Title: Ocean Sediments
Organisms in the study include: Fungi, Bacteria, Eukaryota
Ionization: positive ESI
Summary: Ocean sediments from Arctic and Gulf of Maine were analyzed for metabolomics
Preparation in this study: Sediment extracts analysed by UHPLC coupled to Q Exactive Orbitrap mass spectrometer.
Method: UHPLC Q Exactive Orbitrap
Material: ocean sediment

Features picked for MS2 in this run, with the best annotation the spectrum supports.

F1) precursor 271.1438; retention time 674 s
{"m_z": [96.0813, 108.0811, 130.0653, 134.0600, 157.1012, 169.0888, 172.0756, 174.0912, 183.1039, 196.0760, 197.0835, 198.0916, 198.1277, 199.0865, 211.0990, 213.1023, 214.1098, 215.1544, 226.1226, 227.1178, 228.1256, 242.1049, 243.1492, 253.1339, 254.1174, 255.1124, 256.1205, 271.1440], "abundance": [4, 15, 5, 3, 3, 4, 3, 3, 4, 4, 13, 3, 10, 8, 23, 15, 8, 8, 59, 11, 39, 4, 34, 8, 4, 3, 12, 100], "label": ["C6H10N+", "C7H10N+", "C9H8N+", "C8H8NO+", "C12H13+", "", "C11H10NO+ (C5H9NO lost)", "C11H12NO+ (C5H7NO lost)", "", "C13H10NO+ (C3H9NO lost)", "C13H11NO+•", "C13H12NO+ (C3H7NO lost)", "C14H16N+ (C2H3NO2 lost)", "C12H11N2O+ (C4H8O lost)", "C14H13NO+•", "C13H13N2O+ (C3H6O lost)", "C13H14N2O+•", "C14H19N2+ (C2O2 lost)", "C15H16NO+ (CH3NO lost)", "C14H15N2O+ (C2H4O lost)", "C14H16N2O+•", "", "C15H19N2O+ (CO lost)", "C16H17N2O+ (H2O lost)", "C16H16NO2+ (NH3 lost)", "C15H15N2O2+ (CH4 lost)", "C15H16N2O2+•", "C16H19N2O2+ precursor"]}
Interpretation: Ion C16H19N2O2+, likely [M+H]+ of C16H18N2O2; structure open.

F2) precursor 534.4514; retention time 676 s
{"m_z": [70.0658, 87.0446, 88.0762, 102.0917, 203.1431, 219.1743, 256.2633, 274.2740, 534.4515], "abundance": [7, 5, 14, 12, 7, 89, 91, 5, 100], "label": ["C4H8N+", "C4H7O2+", "C4H10NO+", "C5H12NO+", "C14H19O+", "C15H23O+", "C16H34NO+", "C16H36NO2+", "C33H60NO4+ precursor"]}
Interpretation: Ion formula probably C33H60NO4+.

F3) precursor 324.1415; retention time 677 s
{"m_z": [81.0705, 95.0860, 115.0393, 123.1171, 155.0315, 277.1411, 279.1206, 324.1417], "abundance": [31, 6, 16, 62, 100, 77, 5, 42], "label": ["C6H9+", "C7H11+", "C5H7O3+", "C9H15+", "C5H8NaO4+", "", "C13H20NaO5+ (CH3NO lost)", "C14H23NNaO6+ precursor"]}
Interpretation: Ion C14H23NNaO6+, likely [M+Na]+ of C14H23NO6; structure open. Likely class: Fatty Acyls.

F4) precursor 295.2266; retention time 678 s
{"m_z": [71.0862, 79.0548, 81.0705, 83.0861, 85.1018, 91.0548, 93.0704, 95.0861, 97.1017, 99.0809, 105.0702, 107.0859, 109.1016, 113.0965, 119.0859, 121.1014, 123.1171, 133.0649, 133.1015, 135.1172, 147.1169, 169.1012, 195.1171, 213.1271, 223.1121, 261.2213, 279.1725, 279.2319], "abundance": [48, 29, 100, 35, 24, 23, 40, 92, 23, 46, 57, 43, 50, 24, 28, 45, 24, 42, 32, 23, 36, 21, 27, 20, 24, 20, 27, 65], "label": ["C5H11+", "C6H7+", "C6H9+", "C6H11+", "C6H13+", "C7H7+", "C7H9+", "C7H11+", "C7H13+", "C6H11O+", "C8H9+", "C8H11+", "C8H13+", "C7H13O+", "C9H11+", "C9H13+", "C9H15+", "C9H9O+", "C10H13+", "C10H15+", "C11H15+", "", "", "", "", "", "", ""]}
Interpretation: The ion is C18H31O3+.

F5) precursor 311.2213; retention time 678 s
{"m_z": [71.0863, 79.0548, 81.0704, 83.0862, 91.0547, 93.0704, 95.0860, 97.0652, 105.0703, 107.0858, 109.1015, 117.0704, 119.0858, 121.1012, 123.1169, 129.0699, 131.0857, 133.1010, 143.0856, 145.1008, 157.1012, 159.1171, 169.1013, 171.1170, 183.1167, 263.1801, 281.1900, 295.1684], "abundance": [36, 35, 87, 55, 46, 48, 90, 26, 57, 47, 100, 31, 49, 47, 39, 47, 23, 32, 41, 30, 35, 30, 24, 28, 28, 31, 32, 27], "label": ["C5H11+", "C6H7+", "C6H9+", "C6H11+", "C7H7+", "C7H9+", "C7H11+", "", "C8H9+", "C8H11+", "C8H13+", "C9H9+", "C9H11+", "C9H13+", "C9H15+", "C10H9+", "C10H11+", "C10H13+", "C11H11+", "C11H13+", "C12H13+", "C12H15+", "C13H13+", "C13H15+", "", "", "", ""]}
Interpretation: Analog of Bufalin (CC12CCC(O)CC1CCC1C2CCC2(C)C(c3ccc(=O)oc3)CCC12O); mass difference -76.0313, -C6H4. Formula C18H30O4, [M+H]+. Treat the relationship as a lead only.

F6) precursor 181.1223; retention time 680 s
{"m_z": [79.0549, 81.0705, 83.0497, 83.0862, 91.0548, 93.0704, 95.0497, 95.0860, 97.0653, 105.0702, 107.0495, 107.0859, 111.0808, 116.9722, 121.0650, 121.1014, 123.0806, 125.0599, 131.0857, 135.1168, 139.0754, 139.9880, 148.9619, 149.0962, 153.1274, 163.1117, 163.1479, 181.1222], "abundance": [72, 18, 5, 6, 20, 55, 15, 10, 9, 12, 12, 16, 12, 54, 33, 57, 15, 37, 31, 4, 5, 15, 6, 43, 8, 7, 8, 100], "label": ["C6H7+", "C6H9+", "C5H7O+ (C6H10O lost)", "C6H11+ (C5H6O2 lost)", "C7H7+ (C4H10O2 lost)", "C7H9+ (C4H8O2 lost)", "C6H7O+ (C5H10O lost)", "C7H11+ (C4H6O2 lost)", "C6H9O+ (C5H8O lost)", "C8H9+ (C3H8O2 lost)", "C7H7O+ (C4H10O lost)", "C8H11+ (C3H6O2 lost)", "C7H11O+ (C4H6O lost)", "", "C8H9O+ (C3H8O lost)", "C9H13+ (C2H4O2 lost)", "C8H11O+ (C3H6O lost)", "C7H9O2+ (C4H8 lost)", "C10H11+ (CH6O2 lost)", "C10H15+ (CH2O2 lost)", "C8H11O2+ (C3H6 lost)", "", "", "C10H13O+ (CH4O lost)", "C10H17O+ (CO lost)", "C11H15O+ (H2O lost)", "", "C11H17O2+ precursor"]}
Interpretation: The ion is C11H17O2+.

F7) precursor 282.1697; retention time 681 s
{"m_z": [73.0655, 81.0705, 97.0652, 115.0757, 138.0914, 143.0704, 184.0972], "abundance": [12, 6, 4, 7, 12, 100, 7], "label": ["C4H9O+", "C6H9+", "C6H9O+", "C6H11O2+", "", "C7H11O3+", "C9H14NO3+ (C6H10O lost)"]}
Interpretation: Ion C15H24NO4+, likely [M+NH4]+ of C15H20O4; structure open.

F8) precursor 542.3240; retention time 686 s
{"m_z": [86.0970, 87.1002, 125.0000, 184.0733, 185.0768], "abundance": [23, 5, 16, 100, 22], "label": ["C5H12N+", "", "C2H6O4P+", "C5H15NO4P+", ""]}
Interpretation: lysophosphatidylcholine; LPC 20:5; C28H48NO7P; [M+H]+.

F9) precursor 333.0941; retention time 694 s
{"m_z": [79.0547, 81.0705, 91.0548, 93.0704, 95.0861, 105.0703, 107.0860, 109.0653, 109.1015, 119.0857, 121.0653, 121.1012, 131.0858, 139.0369, 145.0627, 145.1015, 149.0964, 151.0001, 183.0265, 211.0216, 220.1327, 229.0839, 255.0623, 287.0889, 287.2003, 301.0686, 315.1938, 333.0945], "abundance": [1, 2, 1, 1, 2, 3, 1, 1, 1, 1, 1, 1, 1, 1, 1, 1, 1, 1, 2, 3, 1, 1, 2, 12, 1, 2, 3, 100], "label": ["C6H7+", "C6H9+", "C7H7+", "C7H9+", "C7H11+", "C8H9+", "C8H11+", "C7H9O+", "C8H13+", "C9H11+", "C8H9O+", "C9H13+", "C10H11+", "C5H8NaO3+", "C8H10NaO+", "C11H13+", "C10H13O+", "C5H4NaO4+", "C6H8NaO5+", "C7H8NaO6+", "", "C12H14NaO3+", "", "C14H16NaO5+ (CH2O2 lost)", "", "C14H14NaO6+ (CH4O lost)", "", "C15H18NaO7+ precursor"]}
Interpretation: Ion C15H18NaO7+, likely [M+Na]+ of C15H18O7; structure open.

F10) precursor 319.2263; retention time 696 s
{"m_z": [79.0549, 81.0706, 83.0862, 91.0547, 93.0704, 95.0497, 95.0861, 97.0653, 105.0703, 107.0860, 109.0652, 109.1018, 117.0705, 119.0857, 121.1014, 123.0808, 123.1170, 131.0858, 133.1014, 135.1167, 145.1013, 149.0962, 151.1118, 159.1170, 161.1323, 195.0990, 205.1221, 303.2310], "abundance": [50, 77, 29, 38, 73, 20, 87, 23, 85, 64, 89, 72, 20, 52, 64, 55, 27, 36, 33, 45, 30, 26, 100, 30, 20, 22, 25, 43], "label": ["C6H7+", "C6H9+", "C6H11+", "C7H7+", "C7H9+", "C6H7O+", "C7H11+", "C6H9O+", "C8H9+", "C8H11+", "C7H9O+", "C8H13+", "C9H9+", "C9H11+", "C9H13+", "C8H11O+", "C9H15+", "C10H11+", "C10H13+", "C10H15+", "C11H13+", "C10H13O+", "C10H15O+", "C12H15+", "C12H17+", "", "", ""]}
Interpretation: Level 3: related to FA 18:4, with +C2H2O (+42.0106 Da). That gives C20H30O3 ([M+H]+). Treat the relationship as a lead only.

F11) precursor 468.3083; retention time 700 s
{"m_z": [81.0705, 82.0739, 83.0862, 84.0815, 85.0653, 86.0687, 86.0970, 87.1003, 95.0861, 102.0918, 103.0951, 104.1074, 105.1107, 106.1119, 123.1171, 125.0001, 184.0734, 185.0771, 186.0779, 311.2942, 312.2977, 313.3009, 329.3248, 330.3275, 368.3525, 369.3556, 370.3589, 452.3025], "abundance": [13, 5, 5, 13, 17, 8, 41, 13, 11, 57, 22, 100, 34, 9, 7, 22, 93, 45, 38, 18, 60, 70, 6, 10, 8, 40, 90, 15], "label": ["C6H9+", "", "C6H11+", "C5H10N+", "C5H9O+", "", "C5H12N+", "", "C7H11+", "C5H12NO+", "", "C5H14NO+", "", "", "C9H15+", "C2H6O4P+", "C5H15NO4P+", "", "", "C20H39O2+", "", "", "", "", "", "", "", ""]}
Interpretation: LPC 14:0, C22H46NO7P, [M+H]+; lysophosphatidylcholine by its class-specific fragments.

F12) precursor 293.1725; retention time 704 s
{"m_z": [71.0863, 79.0548, 81.0705, 83.0861, 91.0548, 93.0704, 95.0496, 95.0861, 97.0654, 97.1016, 105.0703, 107.0859, 109.0651, 109.1015, 111.0057, 119.0857, 121.1014, 123.0806, 123.1170, 127.1119, 133.1013, 135.1169, 149.1327, 151.1118, 153.0886, 163.0730, 275.2010, 293.1724], "abundance": [2, 4, 10, 4, 3, 5, 3, 10, 2, 2, 4, 5, 2, 8, 2, 3, 5, 3, 3, 3, 3, 4, 2, 4, 9, 10, 4, 100], "label": ["C5H11+", "C6H7+", "C6H9+", "C6H11+", "C7H7+", "C7H9+", "C6H7O+", "C7H11+", "C6H9O+", "C7H13+", "C8H9+", "C8H11+", "C7H9O+", "C8H13+", "C3H4NaO3+", "C9H11+", "C9H13+", "C8H11O+", "C9H15+", "C8H15O+", "C10H13+", "C10H15+", "C11H17+", "C10H15O+", "C7H14NaO2+", "C8H12NaO2+", "", "C15H26NaO4+ precursor"]}
Interpretation: Ion C15H26NaO4+, likely [M+Na]+ of C15H26O4; structure open.
